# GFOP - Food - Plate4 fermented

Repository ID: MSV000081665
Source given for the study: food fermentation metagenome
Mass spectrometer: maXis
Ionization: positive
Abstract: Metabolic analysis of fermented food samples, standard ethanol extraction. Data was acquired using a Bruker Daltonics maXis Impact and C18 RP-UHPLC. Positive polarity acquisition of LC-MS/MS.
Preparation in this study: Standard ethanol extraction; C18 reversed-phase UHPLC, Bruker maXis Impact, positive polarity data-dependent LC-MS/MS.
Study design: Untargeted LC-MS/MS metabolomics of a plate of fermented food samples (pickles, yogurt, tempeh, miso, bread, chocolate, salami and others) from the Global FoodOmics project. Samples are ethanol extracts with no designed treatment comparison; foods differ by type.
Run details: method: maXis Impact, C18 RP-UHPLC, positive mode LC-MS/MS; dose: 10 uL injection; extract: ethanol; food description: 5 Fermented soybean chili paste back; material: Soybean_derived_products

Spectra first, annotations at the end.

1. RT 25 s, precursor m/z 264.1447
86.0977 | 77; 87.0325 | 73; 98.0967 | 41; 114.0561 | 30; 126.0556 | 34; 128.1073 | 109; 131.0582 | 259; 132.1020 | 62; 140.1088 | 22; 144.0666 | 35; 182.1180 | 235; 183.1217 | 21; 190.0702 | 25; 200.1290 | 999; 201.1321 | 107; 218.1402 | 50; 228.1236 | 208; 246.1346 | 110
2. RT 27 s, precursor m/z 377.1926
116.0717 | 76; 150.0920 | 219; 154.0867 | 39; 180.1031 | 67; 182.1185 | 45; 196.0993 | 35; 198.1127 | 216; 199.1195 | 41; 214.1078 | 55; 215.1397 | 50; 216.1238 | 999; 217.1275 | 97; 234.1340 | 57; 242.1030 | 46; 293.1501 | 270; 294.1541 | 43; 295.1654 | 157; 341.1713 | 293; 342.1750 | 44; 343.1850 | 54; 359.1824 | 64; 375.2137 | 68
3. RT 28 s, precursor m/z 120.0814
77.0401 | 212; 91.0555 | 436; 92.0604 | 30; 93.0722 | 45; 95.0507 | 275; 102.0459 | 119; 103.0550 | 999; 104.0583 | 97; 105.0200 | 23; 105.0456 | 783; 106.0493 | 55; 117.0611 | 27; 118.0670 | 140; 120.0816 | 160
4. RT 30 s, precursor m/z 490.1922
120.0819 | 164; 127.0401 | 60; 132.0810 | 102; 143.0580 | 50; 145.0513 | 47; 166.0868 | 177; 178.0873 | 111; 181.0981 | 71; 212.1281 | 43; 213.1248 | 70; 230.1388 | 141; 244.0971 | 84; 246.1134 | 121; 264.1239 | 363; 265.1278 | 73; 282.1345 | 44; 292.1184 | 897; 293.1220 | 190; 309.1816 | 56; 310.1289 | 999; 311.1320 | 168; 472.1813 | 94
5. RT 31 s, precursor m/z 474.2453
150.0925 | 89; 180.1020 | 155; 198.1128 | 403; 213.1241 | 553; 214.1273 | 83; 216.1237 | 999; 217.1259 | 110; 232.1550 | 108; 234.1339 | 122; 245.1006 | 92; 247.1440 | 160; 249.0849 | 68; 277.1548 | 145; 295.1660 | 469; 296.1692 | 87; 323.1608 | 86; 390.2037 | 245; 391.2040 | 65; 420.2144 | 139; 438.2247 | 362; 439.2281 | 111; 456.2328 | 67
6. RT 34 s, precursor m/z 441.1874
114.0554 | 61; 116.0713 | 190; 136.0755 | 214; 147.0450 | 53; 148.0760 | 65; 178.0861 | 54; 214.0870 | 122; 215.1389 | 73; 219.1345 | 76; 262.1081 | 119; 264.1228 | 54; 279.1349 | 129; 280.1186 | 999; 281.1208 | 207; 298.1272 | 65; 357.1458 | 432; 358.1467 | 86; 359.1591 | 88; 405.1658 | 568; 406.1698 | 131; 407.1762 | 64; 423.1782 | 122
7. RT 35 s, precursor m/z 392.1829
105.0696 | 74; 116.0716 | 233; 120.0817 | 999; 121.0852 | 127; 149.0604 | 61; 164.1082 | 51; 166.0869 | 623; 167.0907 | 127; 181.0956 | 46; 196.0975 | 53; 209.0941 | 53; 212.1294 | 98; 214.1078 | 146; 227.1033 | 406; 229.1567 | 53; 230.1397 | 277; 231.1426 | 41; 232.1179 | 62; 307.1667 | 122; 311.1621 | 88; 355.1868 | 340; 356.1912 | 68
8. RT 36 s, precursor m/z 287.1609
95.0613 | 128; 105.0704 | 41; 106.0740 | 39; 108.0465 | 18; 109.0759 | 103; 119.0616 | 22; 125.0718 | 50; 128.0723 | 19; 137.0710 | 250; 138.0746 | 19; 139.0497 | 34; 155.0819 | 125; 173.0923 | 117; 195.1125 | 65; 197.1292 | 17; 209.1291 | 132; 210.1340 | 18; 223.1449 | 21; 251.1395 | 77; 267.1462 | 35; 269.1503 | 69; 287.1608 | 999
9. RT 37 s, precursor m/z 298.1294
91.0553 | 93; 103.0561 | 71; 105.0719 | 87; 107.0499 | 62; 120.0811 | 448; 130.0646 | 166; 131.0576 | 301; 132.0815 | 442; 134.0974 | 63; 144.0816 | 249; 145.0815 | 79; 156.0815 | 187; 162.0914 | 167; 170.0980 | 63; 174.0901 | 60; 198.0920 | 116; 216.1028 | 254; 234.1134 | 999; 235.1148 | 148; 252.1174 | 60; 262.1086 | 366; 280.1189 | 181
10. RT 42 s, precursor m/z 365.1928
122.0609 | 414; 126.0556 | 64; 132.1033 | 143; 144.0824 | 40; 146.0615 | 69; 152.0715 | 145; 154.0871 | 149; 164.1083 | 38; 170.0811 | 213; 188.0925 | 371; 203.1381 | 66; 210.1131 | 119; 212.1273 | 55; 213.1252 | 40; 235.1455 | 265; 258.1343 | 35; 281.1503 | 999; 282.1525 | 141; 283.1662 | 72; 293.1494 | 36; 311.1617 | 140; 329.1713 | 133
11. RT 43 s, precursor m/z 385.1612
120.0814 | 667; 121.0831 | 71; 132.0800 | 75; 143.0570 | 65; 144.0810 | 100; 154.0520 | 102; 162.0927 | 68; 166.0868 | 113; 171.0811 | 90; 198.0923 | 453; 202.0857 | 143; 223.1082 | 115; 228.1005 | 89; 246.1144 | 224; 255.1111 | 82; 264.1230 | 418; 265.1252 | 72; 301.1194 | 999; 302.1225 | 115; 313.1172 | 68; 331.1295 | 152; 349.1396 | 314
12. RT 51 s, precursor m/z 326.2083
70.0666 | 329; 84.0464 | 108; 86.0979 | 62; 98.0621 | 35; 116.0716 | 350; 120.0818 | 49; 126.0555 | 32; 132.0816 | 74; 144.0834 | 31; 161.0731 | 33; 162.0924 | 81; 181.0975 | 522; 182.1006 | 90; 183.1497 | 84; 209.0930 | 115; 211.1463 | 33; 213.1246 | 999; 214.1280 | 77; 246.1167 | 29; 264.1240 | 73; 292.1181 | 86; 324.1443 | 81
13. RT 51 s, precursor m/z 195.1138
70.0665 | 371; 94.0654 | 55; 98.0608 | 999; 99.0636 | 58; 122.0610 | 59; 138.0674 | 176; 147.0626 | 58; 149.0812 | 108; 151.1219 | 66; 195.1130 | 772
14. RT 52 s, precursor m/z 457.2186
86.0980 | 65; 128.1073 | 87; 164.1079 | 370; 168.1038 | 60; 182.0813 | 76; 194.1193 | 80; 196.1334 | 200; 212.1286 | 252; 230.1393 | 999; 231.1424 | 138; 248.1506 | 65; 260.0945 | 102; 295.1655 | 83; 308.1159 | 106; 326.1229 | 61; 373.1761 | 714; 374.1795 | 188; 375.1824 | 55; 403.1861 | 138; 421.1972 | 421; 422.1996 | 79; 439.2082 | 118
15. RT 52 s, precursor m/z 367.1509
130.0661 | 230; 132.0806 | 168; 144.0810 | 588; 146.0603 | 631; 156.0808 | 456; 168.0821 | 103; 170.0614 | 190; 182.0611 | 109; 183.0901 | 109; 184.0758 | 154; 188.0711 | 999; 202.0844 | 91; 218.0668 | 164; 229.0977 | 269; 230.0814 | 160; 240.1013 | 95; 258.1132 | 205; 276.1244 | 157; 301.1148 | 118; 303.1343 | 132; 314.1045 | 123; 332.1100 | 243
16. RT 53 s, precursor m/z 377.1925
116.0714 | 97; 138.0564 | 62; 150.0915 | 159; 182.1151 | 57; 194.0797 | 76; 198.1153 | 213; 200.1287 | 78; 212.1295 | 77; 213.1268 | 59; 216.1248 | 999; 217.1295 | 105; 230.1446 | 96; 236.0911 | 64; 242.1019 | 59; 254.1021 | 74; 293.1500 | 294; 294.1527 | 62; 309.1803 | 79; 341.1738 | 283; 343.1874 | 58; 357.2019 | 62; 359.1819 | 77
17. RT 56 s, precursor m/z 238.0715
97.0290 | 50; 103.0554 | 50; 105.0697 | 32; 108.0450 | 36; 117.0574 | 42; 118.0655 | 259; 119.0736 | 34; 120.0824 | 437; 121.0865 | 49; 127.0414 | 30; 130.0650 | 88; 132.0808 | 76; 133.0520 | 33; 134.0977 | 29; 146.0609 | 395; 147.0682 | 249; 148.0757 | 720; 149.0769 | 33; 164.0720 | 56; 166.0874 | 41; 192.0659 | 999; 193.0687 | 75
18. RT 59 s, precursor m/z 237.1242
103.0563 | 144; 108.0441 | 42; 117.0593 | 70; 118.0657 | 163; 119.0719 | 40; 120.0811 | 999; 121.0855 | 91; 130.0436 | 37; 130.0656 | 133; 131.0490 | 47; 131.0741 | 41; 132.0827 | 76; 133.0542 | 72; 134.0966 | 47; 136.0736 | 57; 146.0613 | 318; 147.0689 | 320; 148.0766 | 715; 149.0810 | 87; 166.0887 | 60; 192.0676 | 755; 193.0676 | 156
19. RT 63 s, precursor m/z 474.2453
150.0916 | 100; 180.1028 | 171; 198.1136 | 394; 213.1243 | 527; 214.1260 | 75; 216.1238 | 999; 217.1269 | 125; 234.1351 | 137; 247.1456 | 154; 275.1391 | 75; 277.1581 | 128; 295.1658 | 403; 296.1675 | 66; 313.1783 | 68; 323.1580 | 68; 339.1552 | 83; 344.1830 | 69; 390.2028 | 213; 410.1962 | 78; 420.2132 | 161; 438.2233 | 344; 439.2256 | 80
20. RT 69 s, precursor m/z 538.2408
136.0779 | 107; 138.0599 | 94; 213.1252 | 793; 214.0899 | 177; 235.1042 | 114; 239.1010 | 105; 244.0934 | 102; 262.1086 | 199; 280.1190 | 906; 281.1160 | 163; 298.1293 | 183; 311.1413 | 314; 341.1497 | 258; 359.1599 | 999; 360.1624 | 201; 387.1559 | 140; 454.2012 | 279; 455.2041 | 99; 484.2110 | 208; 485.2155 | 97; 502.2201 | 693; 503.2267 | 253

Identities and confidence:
1 (264.1447): Level 3: related to the [M+H]+ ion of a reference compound, CC(C)(C)C(N)C(=O)OCC(=O)C(O)C(O)C(O)CO, with -CH2O (-30.0106 Da). 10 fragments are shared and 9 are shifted. That gives C11H21NO6 ([M+H]+). The link is tentative.
Peaks: 246.1346 C11H20NO5+ (loss of H2O); 228.1236 C11H18NO4+ (loss of 2 H2O); 218.1402 C10H20NO4+ (loss of CH2O2); 200.1290 C10H18NO3+ (loss of CH2O2 + H2O); 182.1180 C10H16NO2+ (loss of CH6O4); 132.1020 C6H14NO2+; 128.1073 C7H14NO+; 126.0556 C6H8NO2+; 98.0967 C6H12N+; 86.0977 C5H12N+
2 (377.1926): Ion C16H29N2O8+, likely [M+H]+ of C16H28N2O8; structure open. Class: Carboxylic acids and derivatives.
Possible structures for C16H28N2O8 [M+H]+ (probability): 14% CC(C)C(NCC(=O)C(O)C(O)C(O)CO)C(=O)N1CCCC1C(=O)O (in silico); 86% something else
Peaks: 359.1824 C16H27N2O7+ (loss of H2O); 341.1713 C16H25N2O6+ (loss of 2 H2O); 295.1654 C15H23N2O4+ (loss of CH6O4); 293.1501 C15H21N2O4+ (loss of CH8O4); 242.1030 C11H16NO5+; 234.1340 C10H20NO5+; 216.1238 C10H18NO4+; 215.1397 C10H19N2O3+; 214.1078 C10H16NO4+; 198.1127 C10H16NO3+; 182.1185 C10H16NO2+; 180.1031 C10H14NO2+; 150.0920 C9H12NO+; 116.0717 C5H10NO2+
3 (120.0814): Ion formula C8H10N+; adduct and structure open. Another ion of the same compound would help confirm this.
Peaks: 120.0816 C8H10N+ (precursor); 103.0550 C8H7+ (loss of NH3); 102.0459 C8H6+•; 91.0555 C7H7+ (loss of CH3N)
4 (490.1922): Ion C21H32NO12+, likely [M+H]+ of C21H31NO12; structure open. Class: Carboxylic acids and derivatives.
Possible structures for C21H31NO12 [M+H]+ (probability): 24% O=C(O)C(Cc1ccccc1)NCC1(O)OCC(O)C(OC2OC(CO)C(O)C(O)C2O)C1O; 6% O=C(O)C(Cc1ccccc1)NCC1(O)OC(CO)C(OC2OC(CO)C(O)C(O)C2O)C1O (in silico); 70% something else
Peaks: 472.1813 C21H30NO11+ (loss of H2O); 310.1289 C15H20NO6+; 292.1184 C15H18NO5+; 282.1345 C14H20NO5+; 264.1239 C14H18NO4+; 246.1134 C14H16NO3+; 244.0971 C14H14NO3+; 230.1388 C11H20NO4+; 212.1281 C11H18NO3+; 178.0873 C10H12NO2+; 166.0868 C9H12NO2+; 132.0810 C9H10N+; 127.0401 C6H7O3+; 120.0819 C8H10N+
5 (474.2453): Ion C21H36N3O9+, likely [M+H]+ of C21H35N3O9; structure open.
Possible structures for C21H35N3O9 [M+H]+ (probability): 21% CC(C)C(NCC(=O)C(O)C(O)C(O)CO)C(=O)N1CCCC1C(=O)N1CCCC1C(=O)O (in silico); 79% something else
Peaks: 438.2247 C21H32N3O7+ (loss of 2 H2O); 420.2144 C21H30N3O6+ (loss of 3 H2O); 390.2037 C20H28N3O5+ (loss of CH8O4); 323.1608 C16H23N2O5+; 295.1660 C15H23N2O4+; 277.1548 C15H21N2O3+; 234.1339 C10H20NO5+; 232.1550 C11H22NO4+; 216.1237 C10H18NO4+; 213.1241 C10H17N2O3+; 198.1128 C10H16NO3+; 180.1020 C10H14NO2+; 150.0925 C9H12NO+
6 (441.1874): Ion C20H29N2O9+, likely [M+H]+ of C20H28N2O9; structure open. Class: Carboxylic acids and derivatives.
Possible structures for C20H28N2O9 [M+H]+ (probability): 7% O=C(CNC(Cc1ccc(O)cc1)C(=O)N1CCCC1C(=O)O)C(O)C(O)C(O)CO (in silico); 6% O=C(O)C1CCCN1C(=O)C(Cc1ccc(O)cc1)NCC1(O)OC(CO)C(O)C1O (in silico); 87% something else
Peaks: 423.1782 C20H27N2O8+ (loss of H2O); 405.1658 C20H25N2O7+ (loss of 2 H2O); 357.1458 C19H21N2O5+ (loss of CH8O4); 280.1186 C14H18NO5+; 279.1349 C14H19N2O4+; 262.1081 C14H16NO4+; 219.1345 C9H19N2O4+; 214.0870 C13H12NO2+; 178.0861 C10H12NO2+; 148.0760 C9H10NO+; 147.0450 C9H7O2+; 136.0755 C8H10NO+; 116.0713 C5H10NO2+; 114.0554 C5H8NO2+
7 (392.1829): Ion C19H26N3O6+, likely [M+H]+ of C19H25N3O6; structure open.
Possible structures for C19H25N3O6 [M+H]+ (probability): 21% Glu-Phe-Pro, NC(CCC(=O)O)C(=O)NC(Cc1ccccc1)C(=O)N1CCCC1C(=O)O; 79% something else
Peaks: 311.1621 C15H23N2O5+ (loss of C4H3NO); 307.1667 C16H23N2O4+ (loss of C3H3NO2); 232.1179 C10H18NO5+; 230.1397 C11H20NO4+; 227.1033 C10H15N2O4+; 214.1078 C10H16NO4+; 212.1294 C11H18NO3+; 196.0975 C10H14NO3+; 166.0869 C9H12NO2+; 164.1082 C10H14NO+; 149.0604 C9H9O2+; 120.0817 C8H10N+; 116.0716 C5H10NO2+; 105.0696 C8H9+
8 (287.1609): Ion C13H23N2O5+; neutral C13H22N2O5, RDBE 4; structure open.
Peaks: 287.1608 C13H23N2O5+ (precursor); 269.1503 C13H21N2O4+ (loss of H2O); 251.1395 C13H19N2O3+ (loss of 2 H2O); 223.1449 C12H19N2O2+ (loss of CH2O2 + H2O); 209.1291 C11H17N2O2+ (loss of C2H6O3); 197.1292 C10H17N2O2+ (loss of C3H6O3); 173.0923 C7H13N2O3+; 155.0819 C7H11N2O2+; 137.0710 C7H9N2O+; 125.0718 C6H9N2O+; 119.0616 C7H7N2+; 109.0759 C6H9N2+; 105.0704 C8H9+; 95.0613 C5H7N2+
9 (298.1294): Ion C14H20NO6+, likely [M+H]+ of C14H19NO6; structure open. Class: Carboxylic acids and derivatives.
Possible structures for C14H19NO6 [M+H]+ (probability): 28% O=C(O)C(Cc1ccccc1)NCC1(O)OCC(O)C1O; 5% O=CC(NC(Cc1ccccc1)C(=O)O)C(O)C(O)CO (in silico); 3% O=C(O)C(Cc1ccccc1)N=CC(O)C(O)C(O)CO (in silico); 64% something else
Peaks: 280.1189 C14H18NO5+ (loss of H2O); 262.1086 C14H16NO4+ (loss of 2 H2O); 234.1134 C13H16NO3+ (loss of CH2O2 + H2O); 216.1028 C13H14NO2+ (loss of CH6O4); 198.0920 C13H12NO+; 170.0980 C12H12N+; 162.0914 C10H12NO+; 156.0815 C11H10N+; 144.0816 C10H10N+; 134.0974 C9H12N+; 132.0815 C9H10N+; 120.0811 C8H10N+; 107.0499 C7H7O+; 91.0553 C7H7+
10 (365.1928): Ion C15H29N2O8+, likely [M+H]+ of C15H28N2O8; structure open.
Possible structures for C15H28N2O8 [M+H]+ (probability): 8% CC(C)CC(NC(=O)C(C)NCC(=O)C(O)C(O)C(O)CO)C(=O)O (in silico); 4% CC(C)CC(NC(=O)C(C)NC(C=O)C(O)C(O)C(O)CO)C(=O)O (in silico); 88% something else
Peaks: 329.1713 C15H25N2O6+ (loss of 2 H2O); 311.1617 C15H23N2O5+ (loss of 3 H2O); 283.1662 C14H23N2O4+ (loss of CH6O4); 281.1503 C14H21N2O4+ (loss of CH8O4); 235.1455 C13H19N2O2+; 188.0925 C8H14NO4+; 170.0811 C8H12NO3+; 154.0871 C8H12NO2+; 152.0715 C8H10NO2+; 146.0615 C9H8NO+; 132.1033 C6H14NO2+; 126.0556 C6H8NO2+; 122.0609 C7H8NO+
11 (385.1612): Ion C17H25N2O8+, likely [M+H]+ of C17H24N2O8; structure open.
Possible structures for C17H24N2O8 [M+H]+ (probability): 9% O=C(O)CNC(=O)C(Cc1ccccc1)NCC(=O)C(O)C(O)C(O)CO (in silico); 6% O=C(O)CNC(=O)C(Cc1ccccc1)NCC1(O)OC(CO)C(O)C1O (in silico); 85% something else
Peaks: 349.1396 C17H21N2O6+ (loss of 2 H2O); 331.1295 C17H19N2O5+ (loss of 3 H2O); 301.1194 C16H17N2O4+ (loss of CH8O4); 264.1230 C14H18NO4+; 246.1144 C14H16NO3+; 223.1082 C11H15N2O3+; 198.0923 C13H12NO+; 171.0811 C12H11O+; 166.0868 C9H12NO2+; 162.0927 C10H12NO+; 144.0810 C10H10N+; 120.0814 C8H10N+
12 (326.2083): Ion C16H28N3O4+, likely [M+H]+ of C16H27N3O4; structure open. Class: Polypeptides.
Possible structures for C16H27N3O4 [M+H]+ (probability): 19% Ile-Pro-Pro, CCC(C)C(N)C(=O)N1CCCC1C(=O)N1CCCC1C(=O)O; 13% Leu-Pro-Pro, CC(C)CC(N)C(=O)N1CCCC1C(=O)N1CCCC1C(=O)O; 68% something else
Peaks: 213.1246 C10H17N2O3+; 209.0930 C10H13N2O3+; 183.1497 C10H19N2O+; 181.0975 C9H13N2O2+; 162.0924 C10H12NO+; 132.0816 C9H10N+; 120.0818 C8H10N+; 116.0716 C5H10NO2+
13 (195.1138): Ion formula C10H15N2O2+; adduct and structure open.
Peaks: 195.1130 C10H15N2O2+ (precursor); 138.0674 C8H10O2+•; 122.0610 C7H8NO+ (loss of C3H7NO); 98.0608 C5H8NO+ (loss of C5H7NO); 94.0654 C6H8N+
14 (457.2186): Ion C21H33N2O9+, likely [M+H]+ of C21H32N2O9; structure open. Class: Carboxylic acids and derivatives.
Peaks: 439.2082 C21H31N2O8+ (loss of H2O); 421.1972 C21H29N2O7+ (loss of 2 H2O); 403.1861 C18H29NO9+•; 373.1761 C20H25N2O5+ (loss of CH8O4); 308.1159 C18H16N2O3+•; 295.1655 C15H23N2O4+; 248.1506 C11H22NO5+; 230.1393 C11H20NO4+; 212.1286 C11H18NO3+; 196.1334 C11H18NO2+; 194.1193 C11H16NO2+; 182.0813 C9H12NO3+; 164.1079 C10H14NO+; 128.1073 C7H14NO+
15 (367.1509): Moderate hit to 1-beta-D-Glucopyranosyl-L-tryptophan, OC1C(CO)OC(n2cc(CC(N)C(=O)O)c3ccccc32)C(O)C1O; C17H22N2O7 as [M+H]+. The formula is firmer than the structure. Compound class: Nucleoside and nucleotide analogues.
Peaks: 314.1045 C17H16NO5+ (loss of 2 H2O + NH3); 303.1343 C16H19N2O4+ (loss of CH2O2 + H2O); 276.1244 C15H18NO4+ (loss of C2H5NO3); 258.1132 C15H16NO3+; 230.0814 C13H12NO3+; 229.0977 C13H13N2O2+; 218.0668 C8H12NO6+; 188.0711 C11H10NO2+; 184.0758 C12H10NO+; 183.0901 C9H13NO3+•; 182.0611 C12H8NO+; 170.0614 C11H8NO+; 168.0821 C12H10N+; 156.0808 C11H10N+; 146.0603 C9H8NO+; 144.0810 C10H10N+; 132.0806 C9H10N+; 130.0661 C9H8N+
16 (377.1925): Ion C16H29N2O8+, likely [M+H]+ of C16H28N2O8; structure open. Class: Carboxylic acids and derivatives.
Possible structures for C16H28N2O8 [M+H]+ (probability): 14% CC(C)C(NCC(=O)C(O)C(O)C(O)CO)C(=O)N1CCCC1C(=O)O (in silico); 86% something else
Peaks: 359.1819 C16H27N2O7+ (loss of H2O); 293.1500 C15H21N2O4+ (loss of CH8O4); 216.1248 C10H18NO4+; 212.1295 C11H18NO3+; 200.1287 C10H18NO3+; 198.1153 C13H14N2+•; 150.0915 C9H12NO+; 138.0564 C7H8NO2+; 116.0714 C5H10NO2+
17 (238.0715): Ion C11H12NO5+, likely [M+H]+ of C11H11NO5; structure open.
Possible structures for C11H11NO5 [M+H]+ (probability): 17% O=C(O)CC1=C(c2ccoc2)CNC1C(=O)O; 83% something else
Peaks: 192.0659 C10H10NO3+ (loss of CH2O2); 166.0874 C9H12NO2+ (loss of C2O3); 164.0720 C9H10NO2+ (loss of C2H2O3); 148.0757 C9H10NO+ (loss of C2H2O4); 147.0682 C9H9NO+•; 146.0609 C9H8NO+ (loss of C2H4O4); 132.0808 C9H10N+; 130.0650 C9H8N+; 118.0655 C8H8N+; 103.0554 C8H7+; 97.0290 C5H5O2+
18 (237.1242): Ion formula C12H17N2O3+; adduct and structure open.
Peaks: 148.0766 C9H10NO+ (loss of C3H7NO2); 147.0689 C9H9NO+•; 146.0613 C9H8NO+ (loss of C3H9NO2); 134.0966 C9H12N+; 131.0490 C9H7O+; 130.0656 C9H8N+; 120.0811 C8H10N+; 118.0657 C8H8N+; 108.0441 C6H6NO+
19 (474.2453): Ion C21H36N3O9+, likely [M+H]+ of C21H35N3O9; structure open.
Possible structures for C21H35N3O9 [M+H]+ (probability): 21% CC(C)C(NCC(=O)C(O)C(O)C(O)CO)C(=O)N1CCCC1C(=O)N1CCCC1C(=O)O (in silico); 79% something else
Peaks: 438.2233 C21H32N3O7+ (loss of 2 H2O); 420.2132 C21H30N3O6+ (loss of 3 H2O); 390.2028 C20H28N3O5+ (loss of CH8O4); 344.1830 C15H26N3O6+; 339.1552 C16H23N2O6+; 313.1783 C15H25N2O5+; 295.1658 C15H23N2O4+; 277.1581 C18H19N3+•; 247.1456 C14H19N2O2+; 234.1351 C10H20NO5+; 216.1238 C10H18NO4+; 213.1243 C10H17N2O3+; 198.1136 C10H16NO3+; 180.1028 C10H14NO2+; 150.0916 C9H12NO+
20 (538.2408): Ion C25H36N3O10+, likely [M+H]+ of C25H35N3O10; structure open.
Possible structures for C25H35N3O10 [M+H]+ (probability): 21% O=C(CNC(Cc1ccc(O)cc1)C(=O)N1CCCC1C(=O)N1CCCC1C(=O)O)C(O)C(O)C(O)CO (in silico); 79% something else
Peaks: 503.2267 C25H33N3O8+•; 502.2201 C25H32N3O8+ (loss of 2 H2O); 484.2110 C25H30N3O7+ (loss of 3 H2O); 454.2012 C24H28N3O6+ (loss of CH8O4); 387.1559 C20H23N2O6+; 359.1599 C16H25NO8+•; 341.1497 C19H21N2O4+; 311.1413 C18H19N2O3+; 298.1293 C14H20NO6+; 281.1160 C16H15N3O2+•; 280.1190 C14H18NO5+; 262.1086 C14H16NO4+; 244.0934 C9H14N3O5+; 213.1252 C10H17N2O3+
